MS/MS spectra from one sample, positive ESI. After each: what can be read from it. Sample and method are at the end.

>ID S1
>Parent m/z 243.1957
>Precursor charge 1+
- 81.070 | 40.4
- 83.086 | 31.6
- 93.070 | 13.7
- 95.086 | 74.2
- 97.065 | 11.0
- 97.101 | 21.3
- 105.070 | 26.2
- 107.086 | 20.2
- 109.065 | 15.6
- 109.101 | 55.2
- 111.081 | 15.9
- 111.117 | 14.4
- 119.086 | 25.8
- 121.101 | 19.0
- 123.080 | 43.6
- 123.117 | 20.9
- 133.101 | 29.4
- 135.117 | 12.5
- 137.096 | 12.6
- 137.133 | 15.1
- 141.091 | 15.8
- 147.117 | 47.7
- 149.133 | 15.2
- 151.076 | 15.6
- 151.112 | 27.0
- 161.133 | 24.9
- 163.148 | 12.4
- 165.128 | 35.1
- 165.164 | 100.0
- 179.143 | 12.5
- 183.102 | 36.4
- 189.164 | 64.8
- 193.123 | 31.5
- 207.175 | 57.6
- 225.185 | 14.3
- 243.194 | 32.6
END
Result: Assigned ions: 207.175 C14H23O+, 189.164 C14H21+, 165.164 C12H21+, 95.086 C7H11+. C14H27O3+; most likely C14H26O3 as [M+H]+. No structure assigned. (p = 0.87). RT 8.3 min.

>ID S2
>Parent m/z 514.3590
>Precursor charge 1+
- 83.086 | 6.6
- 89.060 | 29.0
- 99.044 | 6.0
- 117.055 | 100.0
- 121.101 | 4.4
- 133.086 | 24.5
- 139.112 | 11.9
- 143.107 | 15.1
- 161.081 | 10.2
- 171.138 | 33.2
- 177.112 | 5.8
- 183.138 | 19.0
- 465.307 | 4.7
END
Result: C24H52NO10+; most likely C24H48O10 as [M+NH4]+. No structure assigned. (p = 0.99). RT 8.5 min.

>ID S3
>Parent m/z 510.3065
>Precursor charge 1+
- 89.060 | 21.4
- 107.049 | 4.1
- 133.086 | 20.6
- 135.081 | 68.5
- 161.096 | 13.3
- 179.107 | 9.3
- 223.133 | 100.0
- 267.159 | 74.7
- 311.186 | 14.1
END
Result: C27H44NO8+; most likely C27H40O8 as [M+NH4]+. No structure assigned. Class: Benzene and substituted derivatives. (p = 0.98). RT 8.5 min.
Chance of each structure for C27H40O8 [M+NH4]+: 0.25 CC(C)(c1ccc(OCCOCCOCCO)cc1)c1ccc(OCCOCCOCCO)cc1 | 0.08 CC(C)(c1ccc(OCCOCCO)cc1)c1ccc(OCCOCCOCCOCCO)cc1 (in silico) | 0.04 CCC(c1ccc(OCCOCCOCCO)cc1)c1ccc(OCCOCCOCCO)cc1 | 0.63 none of these

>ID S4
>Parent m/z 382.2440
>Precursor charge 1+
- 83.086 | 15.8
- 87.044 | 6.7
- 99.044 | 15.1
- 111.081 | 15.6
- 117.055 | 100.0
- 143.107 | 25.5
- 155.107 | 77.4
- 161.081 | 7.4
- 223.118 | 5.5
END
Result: Assigned ions: 155.107 C9H15O2+, 143.107 C8H15O2+, 117.055 C5H9O3+, 83.086 C6H11+. C17H36NO8+; most likely C17H32O8 as [M+NH4]+. No structure assigned. Class: Carboxylic acids and derivatives. (p = 0.93). RT 8.0 min.

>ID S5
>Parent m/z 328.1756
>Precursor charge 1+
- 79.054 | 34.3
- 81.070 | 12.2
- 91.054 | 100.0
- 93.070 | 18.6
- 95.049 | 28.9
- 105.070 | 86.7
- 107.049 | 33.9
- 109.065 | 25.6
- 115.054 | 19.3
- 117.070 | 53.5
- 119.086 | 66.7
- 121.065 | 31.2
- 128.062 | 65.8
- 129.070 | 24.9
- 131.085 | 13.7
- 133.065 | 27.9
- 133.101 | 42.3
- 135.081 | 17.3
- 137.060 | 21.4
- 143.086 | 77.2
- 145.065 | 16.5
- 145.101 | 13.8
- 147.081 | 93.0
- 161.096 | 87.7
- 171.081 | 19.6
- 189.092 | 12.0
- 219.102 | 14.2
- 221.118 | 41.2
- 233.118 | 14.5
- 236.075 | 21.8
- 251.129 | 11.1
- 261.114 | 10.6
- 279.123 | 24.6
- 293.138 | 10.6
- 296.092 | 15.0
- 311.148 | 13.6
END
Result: Main product ions: 161.096 C11H13O+, 147.081 C10H11O+, 91.054 C7H7+. C16H26NO6+; most likely C16H22O6 as [M+NH4]+. No structure assigned. (p = 0.97). RT 8.4 min.

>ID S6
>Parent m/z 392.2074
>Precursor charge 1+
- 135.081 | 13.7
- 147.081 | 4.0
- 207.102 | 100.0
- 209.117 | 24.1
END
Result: Composition C21H30NO6+; not identified further. Class: Benzene and substituted derivatives. (p = 1.00). RT 8.6 min.

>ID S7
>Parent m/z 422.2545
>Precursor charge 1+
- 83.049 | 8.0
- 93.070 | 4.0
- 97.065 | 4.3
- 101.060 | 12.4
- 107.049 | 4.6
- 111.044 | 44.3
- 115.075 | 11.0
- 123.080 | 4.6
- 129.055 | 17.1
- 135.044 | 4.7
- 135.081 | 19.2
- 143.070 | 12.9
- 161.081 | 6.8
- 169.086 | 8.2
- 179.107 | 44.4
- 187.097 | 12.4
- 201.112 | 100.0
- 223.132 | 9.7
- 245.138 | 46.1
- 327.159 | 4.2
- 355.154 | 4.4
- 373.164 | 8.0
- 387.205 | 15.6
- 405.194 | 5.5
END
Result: C23H36NO6+; most likely C23H32O6 as [M+NH4]+. No structure assigned. Class: Benzene and substituted derivatives. (p = 0.95). RT 8.3 min.
Chance of each structure for C23H32O6 [M+NH4]+: 0.27 CC(C)(c1ccc(OCCOCCO)cc1)c1ccc(OCCOCCO)cc1 | 0.73 none of these

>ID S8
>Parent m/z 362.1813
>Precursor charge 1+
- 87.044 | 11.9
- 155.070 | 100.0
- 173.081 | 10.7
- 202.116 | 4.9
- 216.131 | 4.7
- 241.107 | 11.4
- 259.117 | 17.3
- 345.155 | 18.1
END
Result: C16H28NO8+; most likely C16H24O8 as [M+NH4]+. No structure assigned. (p = 0.97). RT 8.1 min.
Chance of each structure for C16H24O8 [M+NH4]+: 0.16 CC1CC(=O)OC(C)CC(=O)OC(C)CC(=O)OC(C)CC(=O)O1 | 0.84 none of these

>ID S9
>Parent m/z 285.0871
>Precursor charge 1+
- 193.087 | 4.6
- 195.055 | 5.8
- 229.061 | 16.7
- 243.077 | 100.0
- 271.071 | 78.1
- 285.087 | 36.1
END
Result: Fragments: 271.071 C14H11N2O4+, 243.077 C13H11N2O3+, 229.061 C12H9N2O3+. C15H13N2O4+; most likely C15H12N2O4 as [M+H]+. No structure assigned. (p = 0.95). RT 8.3 min.
Chance of each structure for C15H12N2O4 [M+H]+: 0.37 dimethyl 9H-pyrido[3,4-b]indole-1,3-dicarboxylate, COC(=O)c1cc2c([nH]c3ccccc32)c(C(=O)OC)n1 | 0.09 methyl 4-acetyloxy-9H-pyrido[3,4-b]indole-1-carboxylate, COC(=O)c1ncc(OC(C)=O)c2c1[nH]c1ccccc12 | 0.03 methyl 6-methoxy-1-oxo-4H-4,7-phenanthroline-3-carboxylate, COC(=O)c1cc(=O)c2c(cc(OC)c3ncccc32)[nH]1 | 0.51 none of these

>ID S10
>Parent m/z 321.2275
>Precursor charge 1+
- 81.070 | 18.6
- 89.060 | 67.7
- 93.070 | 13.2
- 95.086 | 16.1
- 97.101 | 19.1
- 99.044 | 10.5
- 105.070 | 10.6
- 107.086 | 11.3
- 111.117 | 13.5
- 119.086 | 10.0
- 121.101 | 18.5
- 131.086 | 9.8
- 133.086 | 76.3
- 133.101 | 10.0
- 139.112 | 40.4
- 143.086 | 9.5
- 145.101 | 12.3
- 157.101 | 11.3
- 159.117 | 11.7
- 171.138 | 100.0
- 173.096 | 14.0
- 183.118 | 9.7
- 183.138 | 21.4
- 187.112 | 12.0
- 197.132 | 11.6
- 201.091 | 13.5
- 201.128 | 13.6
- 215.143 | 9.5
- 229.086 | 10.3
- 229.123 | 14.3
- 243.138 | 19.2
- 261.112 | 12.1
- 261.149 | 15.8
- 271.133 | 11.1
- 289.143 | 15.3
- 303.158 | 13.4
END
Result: Assigned ions: 171.138 C10H19O2+, 133.086 C6H13O3+, 89.060 C4H9O2+. C16H33O6+; most likely C16H32O6 as [M+H]+. No structure assigned. (p = 0.99). RT 8.2 min.

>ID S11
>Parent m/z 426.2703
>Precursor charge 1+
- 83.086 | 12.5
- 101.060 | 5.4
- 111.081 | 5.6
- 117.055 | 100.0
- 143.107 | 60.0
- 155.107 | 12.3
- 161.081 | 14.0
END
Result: C19H40NO9+; most likely C19H36O9 as [M+NH4]+. No structure assigned. (p = 0.97). RT 8.0 min.
Chance of each structure for C19H36O9 [M+NH4]+: 0.11 COC(=O)CCCCCCOCCOCCOCCOCCOCC(=O)OC (in silico) | 0.89 none of these

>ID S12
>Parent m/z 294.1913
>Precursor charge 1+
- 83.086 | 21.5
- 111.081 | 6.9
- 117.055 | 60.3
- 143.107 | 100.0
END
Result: Main product ions: 143.107 C8H15O2+, 117.055 C5H9O3+, 111.081 C7H11O+, 83.086 C6H11+. Tentative composition C13H28NO6+. (p = 0.84). RT 7.9 min.

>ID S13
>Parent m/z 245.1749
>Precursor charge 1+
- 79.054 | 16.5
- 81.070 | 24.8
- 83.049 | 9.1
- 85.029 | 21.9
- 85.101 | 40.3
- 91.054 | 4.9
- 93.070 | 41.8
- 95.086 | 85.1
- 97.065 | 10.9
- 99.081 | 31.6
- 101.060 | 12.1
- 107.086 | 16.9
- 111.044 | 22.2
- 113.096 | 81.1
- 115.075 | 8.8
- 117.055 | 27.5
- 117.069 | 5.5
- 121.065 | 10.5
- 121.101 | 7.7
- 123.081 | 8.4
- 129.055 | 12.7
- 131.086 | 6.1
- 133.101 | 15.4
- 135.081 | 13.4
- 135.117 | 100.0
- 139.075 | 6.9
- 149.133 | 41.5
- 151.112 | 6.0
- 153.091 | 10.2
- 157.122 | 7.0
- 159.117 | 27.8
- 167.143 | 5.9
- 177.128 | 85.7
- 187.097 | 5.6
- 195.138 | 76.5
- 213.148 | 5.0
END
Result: Assigned ions: 177.128 C12H17O+, 135.117 C10H15+. C13H25O4+; most likely C13H24O4 as [M+H]+. No structure assigned. (p = 0.97). RT 8.1 min.

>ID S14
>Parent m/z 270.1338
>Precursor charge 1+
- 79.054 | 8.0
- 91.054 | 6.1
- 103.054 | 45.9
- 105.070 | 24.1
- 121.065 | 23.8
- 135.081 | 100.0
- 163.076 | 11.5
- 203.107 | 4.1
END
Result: Composition C13H20NO5+; not identified further. (p = 1.00). RT 8.3 min.

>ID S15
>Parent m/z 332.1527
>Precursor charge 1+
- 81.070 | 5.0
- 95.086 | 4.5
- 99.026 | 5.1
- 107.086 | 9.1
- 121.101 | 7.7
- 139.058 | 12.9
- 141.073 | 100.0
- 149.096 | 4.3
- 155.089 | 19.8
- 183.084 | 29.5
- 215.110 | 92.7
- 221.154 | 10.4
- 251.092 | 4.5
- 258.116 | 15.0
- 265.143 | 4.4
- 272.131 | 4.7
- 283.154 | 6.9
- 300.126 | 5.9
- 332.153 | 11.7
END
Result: Fragments: 215.110 C11H19O2S+, 141.073 C8H13S+. C15H26NO5S+; most likely C15H25NO5S as [M+H]+. No structure assigned. (p = 0.95). RT 8.0 min.

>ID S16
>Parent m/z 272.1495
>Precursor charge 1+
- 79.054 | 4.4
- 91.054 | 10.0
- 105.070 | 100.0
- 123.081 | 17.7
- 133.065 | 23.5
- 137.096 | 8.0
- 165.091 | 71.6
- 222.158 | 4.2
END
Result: Fragments: 165.091 C10H13O2+, 105.070 C8H9+. C13H22NO5+; most likely C13H18O5 as [M+NH4]+. No structure assigned. (p = 0.95). RT 8.0 min.

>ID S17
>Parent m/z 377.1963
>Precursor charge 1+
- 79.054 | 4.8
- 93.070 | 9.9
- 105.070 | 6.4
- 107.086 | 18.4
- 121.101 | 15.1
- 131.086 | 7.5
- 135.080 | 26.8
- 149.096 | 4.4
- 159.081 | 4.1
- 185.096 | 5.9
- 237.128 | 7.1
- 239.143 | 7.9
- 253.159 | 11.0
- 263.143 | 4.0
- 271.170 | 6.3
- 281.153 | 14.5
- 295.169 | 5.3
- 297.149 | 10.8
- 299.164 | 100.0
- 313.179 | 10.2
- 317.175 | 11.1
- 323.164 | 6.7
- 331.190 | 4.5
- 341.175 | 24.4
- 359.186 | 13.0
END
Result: Main product ions: 341.175 C21H25O4+, 299.164 C19H23O3+, 281.153 C19H21O2+, 135.080 C9H11O+, 121.101 C9H13+, 107.086 C8H11+. Composition C21H29O6+; not identified further. (p = 1.00). RT 8.2 min.

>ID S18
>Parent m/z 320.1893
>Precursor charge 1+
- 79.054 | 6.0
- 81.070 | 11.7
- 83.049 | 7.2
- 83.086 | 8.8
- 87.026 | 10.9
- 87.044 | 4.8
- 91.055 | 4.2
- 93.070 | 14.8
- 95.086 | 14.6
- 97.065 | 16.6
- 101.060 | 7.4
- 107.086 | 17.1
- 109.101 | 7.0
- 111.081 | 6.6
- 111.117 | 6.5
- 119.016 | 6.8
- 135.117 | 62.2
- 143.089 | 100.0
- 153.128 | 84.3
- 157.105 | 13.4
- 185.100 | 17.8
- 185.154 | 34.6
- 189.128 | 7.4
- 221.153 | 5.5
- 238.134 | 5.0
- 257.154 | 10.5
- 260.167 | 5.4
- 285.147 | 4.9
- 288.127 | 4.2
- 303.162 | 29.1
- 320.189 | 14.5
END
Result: Composition C15H30NO4S+; not identified further. (p = 0.91). RT 8.0 min.

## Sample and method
Source given for the study: environmental samples
Acquired on: Q Exactive
Setting: coral reef, Moorea
Material: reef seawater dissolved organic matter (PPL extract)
Extract: solid-phase extraction (PPL)
Dataset: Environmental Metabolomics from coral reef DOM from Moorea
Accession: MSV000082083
